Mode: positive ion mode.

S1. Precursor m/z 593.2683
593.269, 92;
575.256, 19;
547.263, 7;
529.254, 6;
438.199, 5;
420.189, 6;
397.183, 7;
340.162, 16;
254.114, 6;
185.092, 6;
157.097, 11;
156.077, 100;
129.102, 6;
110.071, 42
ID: Ion C25H37N8O9+, likely [M+H]+ of C25H36N8O9; structure open. Class: Polypeptides. (p = 0.97). Eluted at 0.6 min.
Assigned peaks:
  593.269: precursor
  575.256: C25H35N8O8+ (H2O lost)
  547.263: C24H35N8O7+ (CH2O2 lost)
  529.254: C24H33N8O6+ (CH2O2 + H2O lost)
  438.199: C19H28N5O7+
  420.189: C19H26N5O6+
  397.183: C16H25N6O6+
  340.162: C14H22N5O5+
  254.114: C11H16N3O4+
  185.092: C8H13N2O3+
  157.097: C7H13N2O2+
  156.077: C6H10N3O2+
  110.071: C5H8N3+

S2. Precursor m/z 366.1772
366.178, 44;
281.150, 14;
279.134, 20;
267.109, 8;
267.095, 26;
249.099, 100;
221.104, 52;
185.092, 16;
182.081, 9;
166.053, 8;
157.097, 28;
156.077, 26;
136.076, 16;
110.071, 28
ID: Ion C16H24N5O5+, likely [M+H]+ of C16H23N5O5; structure open. (p = 0.72). Eluted at 0.7 min.
Assigned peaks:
  366.178: precursor
  281.150: C14H21N2O4+ (C2H3N3O lost)
  279.134: C14H19N2O4+ (C2H5N3O lost)
  267.109: C11H15N4O4+ (C5H9NO lost)
  249.099: C11H13N4O3+
  221.104: C10H13N4O2+
  185.092: C8H13N2O3+
  182.081: C9H12NO3+
  157.097: C7H13N2O2+
  156.077: C6H10N3O2+
  136.076: C8H10NO+
  110.071: C5H8N3+

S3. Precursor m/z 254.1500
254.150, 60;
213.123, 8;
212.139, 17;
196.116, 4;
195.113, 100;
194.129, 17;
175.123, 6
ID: Ion C12H20N3O3+, likely [M+H]+ of C12H19N3O3; structure open. Class: Carboxylic acids and derivatives. (p = 0.97). Eluted at 0.8 min.
Chance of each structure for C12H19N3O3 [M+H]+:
  CC(=O)NCCCC1NC(=O)C2CCCN2C1=O (in silico) 0.22
  other 0.78
Assigned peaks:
  254.150: precursor
  213.123: C10H17N2O3+ (C2H3N lost)
  212.139: C10H18N3O2+ (C2H2O lost)
  195.113: C10H15N2O2+ (C2H5NO lost)
  194.129: C10H16N3O+ (C2H4O2 lost)
  175.123: C11H15N2+ (CH5NO3 lost)

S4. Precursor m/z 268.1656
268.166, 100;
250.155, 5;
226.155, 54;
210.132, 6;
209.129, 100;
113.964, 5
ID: The ion is C13H22N3O3+. (p = 1.00). Eluted at 1.1 min.
Assigned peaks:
  268.166: precursor
  250.155: C13H20N3O2+ (H2O lost)
  226.155: C11H20N3O2+ (C2H2O lost)
  209.129: C11H17N2O2+ (C2H5NO lost)

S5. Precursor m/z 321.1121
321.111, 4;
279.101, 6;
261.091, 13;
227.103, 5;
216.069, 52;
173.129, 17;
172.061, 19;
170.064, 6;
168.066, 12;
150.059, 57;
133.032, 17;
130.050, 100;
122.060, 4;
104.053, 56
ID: Ion C12H21N2O6S+, likely [M+H]+ of C12H20N2O6S; structure open. Class: Carboxylic acids and derivatives. (p = 0.94). Eluted at 1.4 min.
Chance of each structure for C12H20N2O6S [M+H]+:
  CSCCC(NC(=O)CCC(NC(C)=O)C(=O)O)C(=O)O (in silico) 0.22
  other 0.78
Assigned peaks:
  321.111: precursor
  279.101: C10H19N2O5S+ (C2H2O lost)
  261.091: C10H17N2O4S+ (C2H4O2 lost)
  227.103: C10H15N2O4+ (C2H6O2S lost)
  216.069: C9H14NO3S+
  173.129: C8H17N2O2+
  172.061: C7H10NO4+
  170.064: C8H12NOS+
  168.066: C8H10NO3+
  150.059: C5H12NO2S+
  133.032: C5H9O2S+
  130.050: C5H8NO3+
  122.060: C7H8NO+
  104.053: C4H10NS+

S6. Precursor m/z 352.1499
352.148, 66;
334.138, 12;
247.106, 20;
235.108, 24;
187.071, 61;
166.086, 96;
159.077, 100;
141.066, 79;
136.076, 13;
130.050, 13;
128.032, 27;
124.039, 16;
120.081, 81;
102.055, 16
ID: No confident match or formula. Eluted at 1.5 min.

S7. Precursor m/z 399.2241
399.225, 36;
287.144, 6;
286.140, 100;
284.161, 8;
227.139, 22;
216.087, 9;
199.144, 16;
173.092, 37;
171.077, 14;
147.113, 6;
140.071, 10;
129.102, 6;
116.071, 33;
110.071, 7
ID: Ion C18H31N4O6+, likely [M+H]+ of C18H30N4O6; structure open. Class: Carboxylic acids and derivatives. (p = 0.97). Eluted at 1.6 min.
Assigned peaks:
  399.225: precursor
  286.140: C12H20N3O5+
  284.161: C13H22N3O4+
  227.139: C11H19N2O3+
  216.087: C9H14NO5+
  199.144: C10H19N2O2+
  173.092: C7H13N2O3+
  171.077: C7H11N2O3+
  147.113: C6H15N2O2+
  140.071: C7H10NO2+
  116.071: C5H10NO2+
  110.071: C5H8N3+

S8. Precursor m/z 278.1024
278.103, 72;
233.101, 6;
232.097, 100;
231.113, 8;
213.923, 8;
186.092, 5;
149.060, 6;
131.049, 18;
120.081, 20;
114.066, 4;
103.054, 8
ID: Ion C14H16NO5+, likely [M+H]+ of C14H15NO5; structure open. Class: Carboxylic acids and derivatives. (p = 0.77). Eluted at 1.6 min.
Chance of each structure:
  O=C(O)C1CCC(=O)N1C(Cc1ccccc1)C(=O)O as [M+H]+ (in silico) 0.13
  2-[[(1R)-1-carboxy-2-phenylethyl]amino]pentanedioic acid, O=C(O)CCC(NC(Cc1ccccc1)C(=O)O)C(=O)O as [M+H-H2O]+ 0.12
  O=C(O)C1CC(=O)N(C(Cc2ccccc2)C(=O)O)C1 as [M+H]+ 0.07
  CC(=CC(=O)O)C(=O)NC(Cc1ccccc1)C(=O)O as [M+H]+ 0.04
  other 0.64
Assigned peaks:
  278.103: precursor
  232.097: C13H14NO3+ (CH2O2 lost)
  186.092: C12H12NO+ (C2H4O4 lost)
  149.060: C9H9O2+
  131.049: C9H7O+
  120.081: C8H10N+
  103.054: C8H7+

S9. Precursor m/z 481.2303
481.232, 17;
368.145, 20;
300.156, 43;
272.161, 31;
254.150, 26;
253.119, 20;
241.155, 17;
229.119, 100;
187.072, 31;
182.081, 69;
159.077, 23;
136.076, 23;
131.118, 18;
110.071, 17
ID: Ion C22H33N4O8+, likely [M+H]+ of C22H32N4O8; structure open. Class: Polypeptides. (p = 1.00). Eluted at 1.7 min.
Assigned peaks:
  481.232: precursor
  368.145: C16H22N3O7+
  300.156: C13H22N3O5+
  272.161: C12H22N3O4+
  254.150: C12H20N3O3+
  253.119: C12H17N2O4+
  241.155: C12H21N2O3+
  229.119: C10H17N2O4+
  187.072: C7H11N2O4+
  182.081: C9H12NO3+
  159.077: C6H11N2O3+
  136.076: C8H10NO+
  131.118: C6H15N2O+
  110.071: C5H8N3+

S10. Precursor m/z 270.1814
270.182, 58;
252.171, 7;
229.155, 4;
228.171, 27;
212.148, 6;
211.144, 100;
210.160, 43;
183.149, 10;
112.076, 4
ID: Ion C13H24N3O3+, likely [M+H]+ of C13H23N3O3; structure open. Class: Carboxylic acids and derivatives. (p = 0.74). Eluted at 1.9 min.
Assigned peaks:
  270.182: precursor
  252.171: C13H22N3O2+ (H2O lost)
  229.155: C11H21N2O3+ (C2H3N lost)
  228.171: C11H22N3O2+ (C2H2O lost)
  211.144: C11H19N2O2+ (C2H5NO lost)
  210.160: C11H20N3O+ (C2H4O2 lost)
  183.149: C10H19N2O+ (C3H5NO2 lost)
  112.076: C6H10NO+

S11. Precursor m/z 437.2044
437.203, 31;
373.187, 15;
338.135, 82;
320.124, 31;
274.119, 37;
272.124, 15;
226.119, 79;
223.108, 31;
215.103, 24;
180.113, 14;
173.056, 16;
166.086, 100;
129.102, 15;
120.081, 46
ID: Ion C20H29N4O7+, likely [M+H]+ of C20H28N4O7; structure open. (p = 1.00). Eluted at 2.0 min.
Assigned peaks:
  437.203: precursor
  373.187: C19H25N4O4+ (CH2O2 + H2O lost)
  338.135: C15H20N3O6+ (C5H9NO lost)
  320.124: C15H18N3O5+
  274.119: C14H16N3O3+
  272.124: C11H18N3O5+
  226.119: C10H16N3O3+
  223.108: C11H15N2O3+
  215.103: C9H15N2O4+
  180.113: C9H14N3O+
  173.056: C6H9N2O4+
  166.086: C9H12NO2+
  120.081: C8H10N+

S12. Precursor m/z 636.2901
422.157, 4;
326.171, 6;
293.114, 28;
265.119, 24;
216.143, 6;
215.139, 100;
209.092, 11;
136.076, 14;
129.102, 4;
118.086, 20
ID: Ion C29H42N5O11+, likely [M+H]+ of C29H41N5O11; structure open. (p = 0.98). Eluted at 2.0 min.
Chance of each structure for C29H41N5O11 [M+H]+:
  CC(C)C(NC(=O)C1CCCN1C(=O)C(CCC(=O)O)NC(=O)C(CCC(=O)O)NC(=O)C(N)Cc1ccc(O)cc1)C(=O)O (in silico) 0.16
  other 0.84
Assigned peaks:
  422.157: C19H24N3O8+
  326.171: C15H24N3O5+
  293.114: C14H17N2O5+
  265.119: C13H17N2O4+
  215.139: C10H19N2O3+
  209.092: C10H13N2O3+
  136.076: C8H10NO+
  118.086: C5H12NO2+

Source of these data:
Source: Mycobacterium sp. BK558
Instrument: Q Exactive
Sample: medium: R2A; method: C18 reverse phase, positive mode, Q Exactive; strain: Mycobacterium sp. BK558; material: culture supernatant; extract: methanol-water (1:1)
Title: Populus trees 153 microbial isolates
